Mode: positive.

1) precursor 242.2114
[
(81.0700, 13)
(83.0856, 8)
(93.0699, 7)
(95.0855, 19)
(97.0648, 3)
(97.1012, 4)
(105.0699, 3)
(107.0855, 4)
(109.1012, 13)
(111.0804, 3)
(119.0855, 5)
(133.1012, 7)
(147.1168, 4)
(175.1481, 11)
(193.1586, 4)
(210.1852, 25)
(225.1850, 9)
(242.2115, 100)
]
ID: Ion formula C14H28NO2+; adduct and structure open. (p = 1.00). Elutes at 8.9 min.
Peak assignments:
- 242.2115 precursor
- 225.1850 C14H25O2+ (loss of NH3)
- 210.1852 C13H24NO+ (loss of CH4O)
- 193.1586 C13H21O+ (loss of CH7NO)
- 175.1481 C13H19+ (loss of CH9NO2)
- 147.1168 C11H15+ (loss of C3H13NO2)
- 133.1012 C10H13+ (loss of C4H15NO2)
- 119.0855 C9H11+ (loss of C5H17NO2)
- 111.0804 C7H11O+ (loss of C7H17NO)
- 109.1012 C8H13+ (loss of C6H15NO2)
- 107.0855 C8H11+ (loss of C6H17NO2)
- 105.0699 C8H9+ (loss of C6H19NO2)
- 97.1012 C7H13+ (loss of C7H15NO2)
- 97.0648 C6H9O+ (loss of C8H19NO)
- 95.0855 C7H11+ (loss of C7H17NO2)
- 93.0699 C7H9+ (loss of C7H19NO2)
- 83.0856 C6H11+ (loss of C8H17NO2)
- 81.0700 C6H9+ (loss of C8H19NO2)

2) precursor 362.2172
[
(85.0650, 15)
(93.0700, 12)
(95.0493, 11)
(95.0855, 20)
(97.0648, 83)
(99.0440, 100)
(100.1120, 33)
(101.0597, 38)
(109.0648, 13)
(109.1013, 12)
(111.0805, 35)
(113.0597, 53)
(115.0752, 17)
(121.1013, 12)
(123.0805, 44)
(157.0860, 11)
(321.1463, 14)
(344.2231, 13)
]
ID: Ion formula C17H32NO7+; adduct and structure open. (p = 0.98). Elutes at 9.2 min.
Peak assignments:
- 157.0860 C8H13O3+
- 123.0805 C8H11O+
- 121.1013 C9H13+
- 115.0752 C6H11O2+
- 113.0597 C6H9O2+
- 111.0805 C7H11O+
- 109.1013 C8H13+
- 109.0648 C7H9O+
- 101.0597 C5H9O2+
- 99.0440 C5H7O2+
- 97.0648 C6H9O+
- 95.0855 C7H11+
- 95.0493 C6H7O+
- 93.0700 C7H9+
- 85.0650 C5H9O+

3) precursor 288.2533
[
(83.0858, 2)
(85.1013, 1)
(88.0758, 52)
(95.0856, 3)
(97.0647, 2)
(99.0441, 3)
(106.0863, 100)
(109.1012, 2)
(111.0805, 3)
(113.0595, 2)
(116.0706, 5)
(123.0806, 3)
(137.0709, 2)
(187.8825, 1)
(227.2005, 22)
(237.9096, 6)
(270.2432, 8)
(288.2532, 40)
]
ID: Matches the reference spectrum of Lauryl diethanolamide. Formula C16H33NO3, ion [M+H]+, structure CCCCCCCCCCCC(=O)N(CCO)CCO. Branching and double-bond position are not determined by this spectrum. Compound class: Lipids and lipid-like molecules > Fatty Acyls. Elutes at 9.4 min.
Peak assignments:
- 288.2532 precursor
- 270.2432 C16H32NO2+ (loss of H2O)
- 227.2005 C14H27O2+ (loss of C2H7NO)
- 109.1012 C8H13+ (loss of C8H21NO3)
- 106.0863 C4H12NO2+ (loss of C12H22O)
- 95.0856 C7H11+ (loss of C9H23NO3)
- 88.0758 C4H10NO+
- 85.1013 C6H13+
- 83.0858 C6H11+

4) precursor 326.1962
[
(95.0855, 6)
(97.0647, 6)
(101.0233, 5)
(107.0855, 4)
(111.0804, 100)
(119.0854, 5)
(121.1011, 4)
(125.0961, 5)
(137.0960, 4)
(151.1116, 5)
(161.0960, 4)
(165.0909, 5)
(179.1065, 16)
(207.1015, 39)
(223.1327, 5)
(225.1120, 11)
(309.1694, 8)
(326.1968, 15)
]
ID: Ion formula probably C17H28NO5+. (p = 0.88). Elutes at 9.6 min.
Peak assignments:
- 326.1968 precursor
- 309.1694 C17H25O5+ (loss of NH3)
- 225.1120 C12H17O4+ (loss of C5H11NO)
- 223.1327 C13H19O3+ (loss of C4H9NO2)
- 207.1015 C12H15O3+ (loss of C5H13NO2)
- 179.1065 C11H15O2+ (loss of C6H13NO3)
- 165.0909 C10H13O2+ (loss of C7H15NO3)
- 161.0960 C11H13O+ (loss of C6H15NO4)
- 151.1116 C10H15O+ (loss of C7H13NO4)
- 125.0961 C8H13O+
- 121.1011 C9H13+
- 119.0854 C9H11+
- 111.0804 C7H11O+
- 107.0855 C8H11+
- 101.0233 C4H5O3+
- 97.0647 C6H9O+
- 95.0855 C7H11+

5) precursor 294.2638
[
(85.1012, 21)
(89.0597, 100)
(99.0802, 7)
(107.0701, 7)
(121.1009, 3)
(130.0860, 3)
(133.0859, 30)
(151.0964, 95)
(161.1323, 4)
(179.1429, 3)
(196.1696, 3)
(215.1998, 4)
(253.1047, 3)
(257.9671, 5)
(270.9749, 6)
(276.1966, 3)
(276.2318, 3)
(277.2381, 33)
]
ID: C15H36NO4+; most likely C15H32O4 as [M+NH4]+. No structure assigned. (p = 0.97). Elutes at 9.8 min.
Peak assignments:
- 277.2381 C15H33O4+ (loss of NH3)
- 151.0964 C6H15O4+ (loss of C9H21N)
- 107.0701 C4H11O3+ (loss of C11H25NO)
- 99.0802 C6H11O+ (loss of C9H25NO3)
- 85.1012 C6H13+
Chance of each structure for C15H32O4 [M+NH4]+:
- 2-[2-(2-nonoxyethoxy)ethoxy]ethanol, CCCCCCCCCOCCOCCOCCO: 0.45
- 2-[2-[2-(7-methyloctoxy)ethoxy]ethoxy]ethanol, CC(C)CCCCCCOCCOCCOCCO: 0.04
- other: 0.51

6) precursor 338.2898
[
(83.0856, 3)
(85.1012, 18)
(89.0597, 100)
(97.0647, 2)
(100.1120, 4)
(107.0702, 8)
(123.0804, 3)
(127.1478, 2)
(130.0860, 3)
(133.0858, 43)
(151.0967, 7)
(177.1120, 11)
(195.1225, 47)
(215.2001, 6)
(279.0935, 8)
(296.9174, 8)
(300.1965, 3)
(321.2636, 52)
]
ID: C17H40NO5+; most likely C17H36O5 as [M+NH4]+. No structure assigned. Class: Organooxygen compounds. (p = 0.99). Elutes at 9.8 min.
Peak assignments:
- 321.2636 C17H37O5+ (loss of NH3)
- 195.1225 C8H19O5+ (loss of C9H21N)
- 151.0967 C6H15O4+ (loss of C11H25NO)
- 107.0702 C4H11O3+
- 85.1012 C6H13+
Chance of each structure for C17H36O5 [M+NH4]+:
- 2-[2-[2-(2-nonoxyethoxy)ethoxy]ethoxy]ethanol, CCCCCCCCCOCCOCCOCCOCCO: 0.34
- 2-[2-[2-[2-(7-methyloctoxy)ethoxy]ethoxy]ethoxy]ethanol, CC(C)CCCCCCOCCOCCOCCOCCO: 0.06
- other: 0.60

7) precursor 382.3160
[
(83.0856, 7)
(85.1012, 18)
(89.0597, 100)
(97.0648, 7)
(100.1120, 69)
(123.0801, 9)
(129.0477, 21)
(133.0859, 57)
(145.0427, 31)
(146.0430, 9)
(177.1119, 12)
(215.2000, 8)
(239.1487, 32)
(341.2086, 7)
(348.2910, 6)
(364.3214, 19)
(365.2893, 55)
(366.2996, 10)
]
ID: Ion formula C19H44NO6+; adduct and structure open. Class: Organooxygen compounds. (p = 1.00). Elutes at 9.8 min.
Peak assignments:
- 365.2893 C19H41O6+ (loss of NH3)
- 239.1487 C10H23O6+ (loss of C9H21N)
- 177.1119 C8H17O4+
- 133.0859 C6H13O3+
- 123.0801 C8H11O+
- 97.0648 C6H9O+
- 89.0597 C4H9O2+
- 85.1012 C6H13+
- 83.0856 C6H11+

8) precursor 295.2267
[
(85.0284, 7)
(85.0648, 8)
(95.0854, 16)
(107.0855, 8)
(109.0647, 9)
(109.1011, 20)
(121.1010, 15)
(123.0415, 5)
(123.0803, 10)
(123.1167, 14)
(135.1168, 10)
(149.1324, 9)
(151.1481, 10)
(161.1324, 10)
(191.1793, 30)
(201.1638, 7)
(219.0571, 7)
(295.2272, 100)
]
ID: Ion formula C18H31O3+; adduct and structure open. (p = 1.00). Elutes at 9.8 min.
Peak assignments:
- 295.2272 precursor
- 201.1638 C15H21+ (loss of C3H10O3)
- 191.1793 C14H23+ (loss of C4H8O3)
- 161.1324 C12H17+ (loss of C6H14O3)
- 151.1481 C11H19+ (loss of C7H12O3)
- 149.1324 C11H17+ (loss of C7H14O3)
- 135.1168 C10H15+ (loss of C8H16O3)
- 123.1167 C9H15+ (loss of C9H16O3)
- 123.0803 C8H11O+ (loss of C10H20O2)
- 121.1010 C9H13+ (loss of C9H18O3)
- 109.1011 C8H13+ (loss of C10H18O3)
- 109.0647 C7H9O+ (loss of C11H22O2)
- 107.0855 C8H11+ (loss of C10H20O3)
- 95.0854 C7H11+
- 85.0648 C5H9O+
- 85.0284 C4H5O2+

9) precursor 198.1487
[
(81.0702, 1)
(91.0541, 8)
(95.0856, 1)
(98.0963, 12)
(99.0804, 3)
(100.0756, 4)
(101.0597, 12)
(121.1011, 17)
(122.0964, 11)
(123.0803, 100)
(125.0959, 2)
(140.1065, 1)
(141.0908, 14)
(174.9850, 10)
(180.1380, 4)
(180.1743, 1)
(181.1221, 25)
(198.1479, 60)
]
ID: Ion formula C11H20NO2+; adduct and structure open. (p = 1.00). Elutes at 9.9 min.
Peak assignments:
- 198.1479 precursor
- 181.1221 C11H17O2+ (loss of NH3)
- 141.0908 C8H13O2+ (loss of C3H7N)
- 123.0803 C8H11O+ (loss of C3H9NO)
- 122.0964 C8H12N+ (loss of C3H8O2)
- 121.1011 C9H13+ (loss of C2H7NO2)
- 101.0597 C5H9O2+ (loss of C6H11N)
- 98.0963 C6H12N+ (loss of C5H8O2)
- 91.0541 C7H7+ (loss of C4H13NO2)

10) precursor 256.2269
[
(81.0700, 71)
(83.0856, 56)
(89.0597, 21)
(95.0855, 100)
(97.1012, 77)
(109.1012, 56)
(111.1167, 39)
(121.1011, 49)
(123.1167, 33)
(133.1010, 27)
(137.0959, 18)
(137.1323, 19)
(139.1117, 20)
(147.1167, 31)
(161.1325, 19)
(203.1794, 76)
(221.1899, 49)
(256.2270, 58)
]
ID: Ion formula C15H30NO2+; adduct and structure open. (p = 0.99). Elutes at 9.9 min.
Peak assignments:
- 256.2270 precursor
- 221.1899 C15H25O+ (loss of H2O + NH3)
- 203.1794 C15H23+ (loss of 2 H2O + NH3)
- 161.1325 C12H17+ (loss of C3H13NO2)
- 139.1117 C9H15O+ (loss of C6H15NO)
- 137.1323 C10H17+ (loss of C5H13NO2)
- 137.0959 C9H13O+ (loss of C6H17NO)
- 133.1010 C10H13+ (loss of C5H17NO2)
- 123.1167 C9H15+ (loss of C6H15NO2)
- 121.1011 C9H13+ (loss of C6H17NO2)
- 111.1167 C8H15+ (loss of C7H15NO2)
- 109.1012 C8H13+ (loss of C7H17NO2)
- 97.1012 C7H13+ (loss of C8H17NO2)
- 95.0855 C7H11+ (loss of C8H19NO2)
- 83.0856 C6H11+ (loss of C9H19NO2)
- 81.0700 C6H9+ (loss of C9H21NO2)

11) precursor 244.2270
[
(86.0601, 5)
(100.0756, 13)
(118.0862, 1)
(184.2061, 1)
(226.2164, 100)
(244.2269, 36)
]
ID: C14H30NO2+; most likely C14H29NO2 as [M+H]+. No structure assigned. (p = 0.95). Elutes at 10.0 min.
Peak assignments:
- 244.2269 precursor
- 226.2164 C14H28NO+ (loss of H2O)
- 100.0756 C5H10NO+ (loss of C9H20O)
- 86.0601 C4H8NO+ (loss of C10H22O)

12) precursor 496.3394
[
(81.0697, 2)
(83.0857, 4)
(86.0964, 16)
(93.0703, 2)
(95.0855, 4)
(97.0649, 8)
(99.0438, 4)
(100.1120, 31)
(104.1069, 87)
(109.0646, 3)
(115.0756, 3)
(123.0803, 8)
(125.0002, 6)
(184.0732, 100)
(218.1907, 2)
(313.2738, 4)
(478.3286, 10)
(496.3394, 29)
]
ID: lysophosphatidylcholine; LPC 16:0; C24H50NO7P; [M+H]+. The spectrum gives chain length, not branching or attachment site. Elutes at 10.0 min.
Peak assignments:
- 496.3394 precursor
- 478.3286 C24H49NO6P+ (loss of H2O)
- 184.0732 C5H15NO4P+
- 125.0002 C2H6O4P+
- 123.0803 C8H11O+
- 104.1069 C5H14NO+
- 100.1120 C6H14N+
- 99.0438 C5H7O2+
- 97.0649 C6H9O+
- 86.0964 C5H12N+

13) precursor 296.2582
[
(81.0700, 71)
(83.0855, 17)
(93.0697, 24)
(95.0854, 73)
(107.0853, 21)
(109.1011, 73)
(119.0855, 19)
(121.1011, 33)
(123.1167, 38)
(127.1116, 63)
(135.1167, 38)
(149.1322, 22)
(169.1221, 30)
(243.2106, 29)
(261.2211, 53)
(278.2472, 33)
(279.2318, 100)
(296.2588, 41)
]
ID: Ion formula C18H34NO2+; adduct and structure open. Class: Fatty Acyls. (p = 1.00). Elutes at 10.0 min.
Peak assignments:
- 296.2588 precursor
- 279.2318 C18H31O2+ (loss of NH3)
- 278.2472 C18H32NO+ (loss of H2O)
- 261.2211 C18H29O+ (loss of H2O + NH3)
- 243.2106 C18H27+ (loss of 2 H2O + NH3)
- 169.1221 C10H17O2+ (loss of C8H17N)
- 149.1322 C11H17+ (loss of C7H17NO2)
- 135.1167 C10H15+ (loss of C8H19NO2)
- 127.1116 C8H15O+ (loss of C10H19NO)
- 123.1167 C9H15+ (loss of C9H19NO2)
- 121.1011 C9H13+ (loss of C9H21NO2)
- 119.0855 C9H11+ (loss of C9H23NO2)
- 109.1011 C8H13+ (loss of C10H21NO2)
- 107.0853 C8H11+ (loss of C10H23NO2)
- 95.0854 C7H11+
- 93.0697 C7H9+
- 83.0855 C6H11+
- 81.0700 C6H9+

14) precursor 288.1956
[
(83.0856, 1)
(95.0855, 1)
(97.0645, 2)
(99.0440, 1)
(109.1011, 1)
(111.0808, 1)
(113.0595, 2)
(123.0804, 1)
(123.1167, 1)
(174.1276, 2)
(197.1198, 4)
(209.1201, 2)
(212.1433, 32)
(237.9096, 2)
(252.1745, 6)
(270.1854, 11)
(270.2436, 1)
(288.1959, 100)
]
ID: Ion formula C18H26NO2+; adduct and structure open. (p = 1.00). Elutes at 10.0 min.
Peak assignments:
- 288.1959 precursor
- 270.1854 C18H24NO+ (loss of H2O)
- 252.1745 C18H22N+ (loss of 2 H2O)
- 212.1433 C15H18N+ (loss of C3H8O2)
- 197.1198 C14H15N+•
- 174.1276 C12H16N+ (loss of C6H10O2)
- 123.0804 C8H11O+ (loss of C10H15NO)
- 113.0595 C6H9O2+ (loss of C12H17N)
- 99.0440 C5H7O2+ (loss of C13H19N)
- 97.0645 C6H9O+ (loss of C12H17NO)

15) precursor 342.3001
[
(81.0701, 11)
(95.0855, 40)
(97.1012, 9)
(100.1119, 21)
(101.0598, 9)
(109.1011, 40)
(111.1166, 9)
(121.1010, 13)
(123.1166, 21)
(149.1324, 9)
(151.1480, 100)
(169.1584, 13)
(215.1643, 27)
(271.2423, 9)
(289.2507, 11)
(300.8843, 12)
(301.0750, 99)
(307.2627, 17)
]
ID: Ion formula C20H40NO3+; adduct and structure open. (p = 1.00). Elutes at 10.1 min.
Peak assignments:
- 307.2627 C20H35O2+ (loss of H2O + NH3)
- 271.2423 C20H31+ (loss of H9NO3)
- 215.1643 C12H23O3+ (loss of C8H17N)
- 169.1584 C11H21O+ (loss of C9H19NO2)
- 151.1480 C11H19+ (loss of C9H21NO3)
- 149.1324 C11H17+ (loss of C9H23NO3)
- 123.1166 C9H15+
- 121.1010 C9H13+
- 111.1166 C8H15+
- 109.1011 C8H13+
- 101.0598 C5H9O2+
- 97.1012 C7H13+
- 95.0855 C7H11+
- 81.0701 C6H9+

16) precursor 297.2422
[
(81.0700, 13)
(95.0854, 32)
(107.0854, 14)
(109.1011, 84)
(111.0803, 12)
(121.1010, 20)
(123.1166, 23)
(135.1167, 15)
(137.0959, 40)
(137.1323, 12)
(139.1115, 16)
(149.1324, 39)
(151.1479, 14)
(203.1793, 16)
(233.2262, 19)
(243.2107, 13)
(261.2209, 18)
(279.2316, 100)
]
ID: Ion formula C18H33O3+; adduct and structure open. (p = 1.00). Elutes at 10.1 min.
Peak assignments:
- 279.2316 C18H31O2+ (loss of H2O)
- 261.2209 C18H29O+ (loss of 2 H2O)
- 243.2107 C18H27+ (loss of 3 H2O)
- 233.2262 C17H29+ (loss of CH2O2 + H2O)
- 203.1793 C15H23+ (loss of C3H10O3)
- 151.1479 C11H19+ (loss of C7H14O3)
- 149.1324 C11H17+ (loss of C7H16O3)
- 139.1115 C9H15O+ (loss of C9H18O2)
- 137.1323 C10H17+ (loss of C8H16O3)
- 137.0959 C9H13O+ (loss of C9H20O2)
- 135.1167 C10H15+ (loss of C8H18O3)
- 123.1166 C9H15+ (loss of C9H18O3)
- 121.1010 C9H13+ (loss of C9H20O3)
- 111.0803 C7H11O+ (loss of C11H22O2)
- 109.1011 C8H13+ (loss of C10H20O3)
- 107.0854 C8H11+ (loss of C10H22O3)
- 95.0854 C7H11+
- 81.0700 C6H9+

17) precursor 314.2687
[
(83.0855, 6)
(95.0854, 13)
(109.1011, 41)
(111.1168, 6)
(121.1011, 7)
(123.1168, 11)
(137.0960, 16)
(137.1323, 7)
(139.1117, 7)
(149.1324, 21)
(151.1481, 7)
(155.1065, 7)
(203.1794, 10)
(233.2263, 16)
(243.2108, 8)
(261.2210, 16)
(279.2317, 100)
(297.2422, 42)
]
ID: Ion formula C18H36NO3+; adduct and structure open. (p = 1.00). Elutes at 10.1 min.
Peak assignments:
- 297.2422 C18H33O3+ (loss of NH3)
- 279.2317 C18H31O2+ (loss of H2O + NH3)
- 261.2210 C18H29O+ (loss of 2 H2O + NH3)
- 243.2108 C18H27+ (loss of H9NO3)
- 233.2263 C17H29+ (loss of CH7NO3)
- 203.1794 C15H23+ (loss of C3H13NO3)
- 155.1065 C9H15O2+ (loss of C9H21NO)
- 151.1481 C11H19+ (loss of C7H17NO3)
- 149.1324 C11H17+ (loss of C7H19NO3)
- 139.1117 C9H15O+ (loss of C9H21NO2)
- 137.1323 C10H17+ (loss of C8H19NO3)
- 137.0960 C9H13O+ (loss of C9H23NO2)
- 123.1168 C9H15+ (loss of C9H21NO3)
- 121.1011 C9H13+ (loss of C9H23NO3)
- 111.1168 C8H15+
- 109.1011 C8H13+
- 95.0854 C7H11+
- 83.0855 C6H11+

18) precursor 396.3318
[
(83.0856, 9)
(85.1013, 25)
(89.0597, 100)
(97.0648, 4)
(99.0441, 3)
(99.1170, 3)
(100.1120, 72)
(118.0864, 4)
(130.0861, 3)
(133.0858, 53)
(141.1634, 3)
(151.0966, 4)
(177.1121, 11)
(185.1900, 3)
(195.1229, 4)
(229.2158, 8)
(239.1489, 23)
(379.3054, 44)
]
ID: Ion formula C20H46NO6+; adduct and structure open. Class: Organooxygen compounds. (p = 1.00). Elutes at 10.1 min.
Peak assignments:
- 379.3054 C20H43O6+ (loss of NH3)
- 239.1489 C10H23O6+ (loss of C10H23N)
- 177.1121 C8H17O4+
- 151.0966 C6H15O4+
- 133.0858 C6H13O3+
- 97.0648 C6H9O+
- 89.0597 C4H9O2+
- 85.1013 C6H13+
- 83.0856 C6H11+

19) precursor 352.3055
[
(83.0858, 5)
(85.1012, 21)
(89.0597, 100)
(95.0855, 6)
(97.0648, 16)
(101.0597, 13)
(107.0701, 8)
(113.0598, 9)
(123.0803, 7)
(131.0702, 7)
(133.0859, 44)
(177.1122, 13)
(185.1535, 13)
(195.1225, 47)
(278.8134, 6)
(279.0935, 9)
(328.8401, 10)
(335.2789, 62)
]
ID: C18H42NO5+; most likely C18H38O5 as [M+NH4]+. No structure assigned. (p = 0.95). Elutes at 10.1 min.
Peak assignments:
- 335.2789 C18H39O5+ (loss of NH3)
- 195.1225 C8H19O5+ (loss of C10H23N)
- 185.1535 C11H21O2+ (loss of C7H21NO3)
- 131.0702 C6H11O3+
- 123.0803 C8H11O+
- 113.0598 C6H9O2+
- 107.0701 C4H11O3+
- 101.0597 C5H9O2+
- 97.0648 C6H9O+
- 95.0855 C7H11+
- 85.1012 C6H13+
- 83.0858 C6H11+
Chance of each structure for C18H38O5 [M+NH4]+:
- 2-[2-[2-(2-decoxyethoxy)ethoxy]ethoxy]ethanol, CCCCCCCCCCOCCOCCOCCOCCO: 0.37
- 2-[2-[2-[2-(8-methylnonoxy)ethoxy]ethoxy]ethoxy]ethanol, CC(C)CCCCCCCOCCOCCOCCOCCO: 0.05
- other: 0.58

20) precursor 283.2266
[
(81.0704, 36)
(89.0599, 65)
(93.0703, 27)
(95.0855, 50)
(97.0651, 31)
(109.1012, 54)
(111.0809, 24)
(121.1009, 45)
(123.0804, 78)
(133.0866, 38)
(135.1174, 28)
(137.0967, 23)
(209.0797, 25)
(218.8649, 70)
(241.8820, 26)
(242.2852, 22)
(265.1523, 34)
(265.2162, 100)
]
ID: C17H31O3+; most likely C17H30O3 as [M+H]+. No structure assigned. (p = 0.92). Elutes at 10.2 min.
Peak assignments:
- 265.2162 C17H29O2+ (loss of H2O)
- 137.0967 C9H13O+ (loss of C8H18O2)
- 135.1174 C10H15+ (loss of C7H16O3)
- 123.0804 C8H11O+ (loss of C9H20O2)
- 121.1009 C9H13+ (loss of C8H18O3)
- 111.0809 C7H11O+ (loss of C10H20O2)
- 109.1012 C8H13+ (loss of C9H18O3)
- 97.0651 C6H9O+ (loss of C11H22O2)
- 95.0855 C7H11+ (loss of C10H20O3)
- 93.0703 C7H9+ (loss of C10H22O3)
- 81.0704 C6H9+

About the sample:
Source given for the study: environmental samples
Mass spectrometer: Q Exactive
This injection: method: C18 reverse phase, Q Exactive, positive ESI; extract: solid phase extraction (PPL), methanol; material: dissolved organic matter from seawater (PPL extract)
Data set: Lab ETNP 2017 and 2018
